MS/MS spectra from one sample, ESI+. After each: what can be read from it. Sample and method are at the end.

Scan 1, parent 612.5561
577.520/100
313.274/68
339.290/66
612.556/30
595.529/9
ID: Main product ions: 595.529 C37H71O5+, 577.520 C37H69O4+, 339.290 C21H39O3+, 313.274 C19H37O3+. Level 3: DG 16:0_18:1 | C37H70O5 | [M+NH4]+. Chain lengths come from the fragments; sn-positions and double-bond positions are open. It comes off at 7.9 min.

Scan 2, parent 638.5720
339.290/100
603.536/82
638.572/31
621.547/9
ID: Assigned ions: 621.547 C39H73O5+, 603.536 C39H71O4+, 339.290 C21H39O3+. Lipid: DG 18:1_18:1 (C39H72O5, [M+NH4]+). Double-bond positions are not determined. It comes off at 8.0 min.

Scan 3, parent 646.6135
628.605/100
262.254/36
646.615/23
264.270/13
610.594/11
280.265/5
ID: Ion formula C42H80NO3+; adduct and structure open. Likely class: Sphingolipids. (p = 0.99). It comes off at 8.1 min.

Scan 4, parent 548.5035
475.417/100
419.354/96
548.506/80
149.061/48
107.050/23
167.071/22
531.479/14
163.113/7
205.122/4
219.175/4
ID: Ion formula C35H66NO3+; adduct and structure open. Likely class: Fatty Acyls. (p = 1.00). It comes off at 8.1 min.

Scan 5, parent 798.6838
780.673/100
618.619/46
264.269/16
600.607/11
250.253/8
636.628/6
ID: Fragment formulas: 780.673 C47H90NO7+, 618.619 C41H80NO2+. Likely formula C47H91NO8 ([M+H]+, ion C47H92NO8+). Likely class: Sphingolipids. (p = 1.00). It comes off at 8.1 min.

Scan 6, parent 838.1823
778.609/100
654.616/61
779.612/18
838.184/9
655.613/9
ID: Unknown. It comes off at 8.2 min.

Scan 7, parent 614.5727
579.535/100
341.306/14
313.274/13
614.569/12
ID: Ion formula probably C37H76NO5+. It comes off at 8.4 min.

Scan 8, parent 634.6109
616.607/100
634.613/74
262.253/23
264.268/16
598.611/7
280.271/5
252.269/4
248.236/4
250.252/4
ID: Likely formula C41H79NO3 ([M+H]+, ion C41H80NO3+). (p = 0.96). It comes off at 8.4 min.

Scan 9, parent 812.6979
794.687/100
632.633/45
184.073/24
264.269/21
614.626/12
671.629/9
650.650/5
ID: Likely formula C48H93NO8 ([M+H]+, ion C48H94NO8+). Likely class: Sphingolipids. (p = 1.00). It comes off at 8.4 min.

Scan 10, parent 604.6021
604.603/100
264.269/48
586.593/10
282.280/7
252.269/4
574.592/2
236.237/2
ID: Ion formula C40H78NO2+; adduct and structure open. Likely class: Sphingolipids. (p = 1.00). It comes off at 8.4 min.

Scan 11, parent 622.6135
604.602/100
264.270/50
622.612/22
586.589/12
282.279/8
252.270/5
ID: Head-group and chain ions give ceramide: Cer 18:1;O2/22:0, C40H79NO3, [M+H]+. It comes off at 8.4 min.

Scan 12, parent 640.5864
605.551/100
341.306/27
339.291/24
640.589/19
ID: Likely formula C39H74O5 ([M+NH4]+, ion C39H78NO5+). Likely class: Glycerolipids. (p = 1.00). It comes off at 8.4 min.

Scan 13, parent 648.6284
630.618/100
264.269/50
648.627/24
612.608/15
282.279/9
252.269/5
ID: Main product ions: 630.618 C42H80NO2+, 264.269 C18H34N+. Level 3: Cer 18:1;O2/24:1 | C42H81NO3 | [M+H]+. It comes off at 8.4 min.

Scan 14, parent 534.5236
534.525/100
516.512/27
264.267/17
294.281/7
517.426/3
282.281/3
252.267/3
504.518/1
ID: Main product ions: 516.512 C35H66NO+, 294.281 C19H36NO+, 282.281 C18H36NO+. Head-group and chain ions give ceramide: Cer 18:1;O2/17:0, C35H69NO3, [M+H-H2O]+. Double-bond positions are not determined. It comes off at 8.4 min.

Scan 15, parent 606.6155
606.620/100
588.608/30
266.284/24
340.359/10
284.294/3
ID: Ion formula C40H80NO2+; adduct and structure open. Likely class: Sphingolipids. (p = 1.00). It comes off at 8.5 min.
Possible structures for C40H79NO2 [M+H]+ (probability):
43% N-[(E,2S,3R)-3-hydroxyoctadec-4-en-2-yl]docosanamide, CCCCCCCCCCCCCC=CC(O)C(C)NC(=O)CCCCCCCCCCCCCCCCCCCCC
3% CCCCCCCCCCCCCC=CC(O)CCNC(=O)CCCCCCCCCCCCCCCCCCCCC (in silico)
3% CCCCCCCCCCCCCC=CCC(CO)NC(=O)CCCCCCCCCCCCCCCCCCCCC (in silico)
51% none of these

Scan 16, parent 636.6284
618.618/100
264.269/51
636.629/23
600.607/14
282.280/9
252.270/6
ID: Fragments: 618.618 C41H80NO2+, 600.607 C41H78NO+, 264.269 C18H34N+. [M+H]+ of Cer 18:1;O2/23:0, C41H81NO3 (rule-based lipid annotation). Double-bond positions are not determined. It comes off at 8.6 min.

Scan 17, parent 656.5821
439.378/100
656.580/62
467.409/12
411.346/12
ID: Fragments: 467.409 C29H55O4+, 439.378 C27H51O4+, 411.346 C25H47O4+. [M+NH4]+ of TG 36:0, C39H74O6 (rule-based lipid annotation). It comes off at 8.6 min.

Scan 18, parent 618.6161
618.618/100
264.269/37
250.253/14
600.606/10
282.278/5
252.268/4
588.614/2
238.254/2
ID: Ion formula C41H80NO2+; adduct and structure open. Likely class: Sphingolipids. (p = 1.00). It comes off at 8.7 min.

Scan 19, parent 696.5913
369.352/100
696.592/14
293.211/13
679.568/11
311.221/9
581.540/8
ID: Likely formula C45H74O4 ([M+NH4]+, ion C45H78NO4+). Likely class: Steroids and steroid derivatives. (p = 0.99). It comes off at 8.7 min.

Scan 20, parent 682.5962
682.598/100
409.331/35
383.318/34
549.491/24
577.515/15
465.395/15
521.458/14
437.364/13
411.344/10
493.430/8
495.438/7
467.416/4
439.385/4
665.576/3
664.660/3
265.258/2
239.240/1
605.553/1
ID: Fragment formulas: 549.491 C35H65O4+, 521.458 C33H61O4+, 465.395 C29H53O4+, 437.364 C27H49O4+, 409.331 C25H45O4+, 383.318 C23H43O4+. [M+NH4]+ of TG 38:1, C41H76O6 (rule-based lipid annotation). Sum composition; the individual chains are not resolved. It comes off at 8.8 min.

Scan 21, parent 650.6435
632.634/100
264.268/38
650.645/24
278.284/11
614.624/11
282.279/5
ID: Cer 18:1;O2/24:0, C42H83NO3, [M+H]+; ceramide by its class-specific fragments. It comes off at 8.8 min.

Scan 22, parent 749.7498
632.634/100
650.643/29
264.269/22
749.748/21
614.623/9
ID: Peaks explained: 650.643 C42H84NO3+, 632.634 C42H82NO2+, 264.269 C18H34N+. Lipid Cer 48:2;O2 (C48H93NO3, [M+NH4]+); chains and positions are not fixed. (p = 0.91). It comes off at 8.8 min.

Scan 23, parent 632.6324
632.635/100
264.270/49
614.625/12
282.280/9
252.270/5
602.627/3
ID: Ion formula C42H82NO2+; adduct and structure open. Likely class: Sphingolipids. (p = 1.00). It comes off at 8.9 min.

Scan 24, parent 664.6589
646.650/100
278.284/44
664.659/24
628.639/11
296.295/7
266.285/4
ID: Peaks explained: 646.650 C43H84NO2+, 278.284 C19H36N+. Likely formula C43H85NO3 ([M+H]+, ion C43H86NO3+). Likely class: Sphingolipids. (p = 0.99). It comes off at 9.0 min.

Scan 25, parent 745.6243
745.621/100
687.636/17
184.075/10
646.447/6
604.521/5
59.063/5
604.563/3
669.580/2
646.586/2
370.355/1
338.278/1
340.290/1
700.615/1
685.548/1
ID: Lipid: SM 37:1;O2 (C42H85N2O6P, [M+H]+). Only the total of carbons and double bonds is known. It comes off at 9.0 min.

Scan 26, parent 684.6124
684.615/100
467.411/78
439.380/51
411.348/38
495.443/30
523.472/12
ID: Fragments: 523.472 C33H63O4+, 495.443 C31H59O4+, 467.411 C29H55O4+, 439.380 C27H51O4+, 411.348 C25H47O4+. triacylglycerol; TG 38:0; C41H78O6; [M+NH4]+. Sum composition; the individual chains are not resolved. It comes off at 9.1 min.

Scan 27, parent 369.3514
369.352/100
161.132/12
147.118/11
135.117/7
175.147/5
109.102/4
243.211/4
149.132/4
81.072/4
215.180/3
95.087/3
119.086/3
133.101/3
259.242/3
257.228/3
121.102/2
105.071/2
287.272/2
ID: Main product ions: 161.132 C12H17+, 147.118 C11H15+, 135.117 C10H15+. Ion formula C27H45+; adduct and structure open. Likely class: Steroids and steroid derivatives. (p = 1.00). It comes off at 9.1 min.

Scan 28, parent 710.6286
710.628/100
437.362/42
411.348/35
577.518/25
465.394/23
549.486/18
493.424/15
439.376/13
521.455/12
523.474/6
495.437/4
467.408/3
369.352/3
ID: triacylglycerol; TG 40:1; C43H80O6; [M+NH4]+. It comes off at 9.1 min.

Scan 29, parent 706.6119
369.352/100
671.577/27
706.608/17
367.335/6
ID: Lipid CE 20:4;O (C47H76O3, [M+NH4]+); chains and positions are not fixed. (p = 0.99). It comes off at 9.2 min.

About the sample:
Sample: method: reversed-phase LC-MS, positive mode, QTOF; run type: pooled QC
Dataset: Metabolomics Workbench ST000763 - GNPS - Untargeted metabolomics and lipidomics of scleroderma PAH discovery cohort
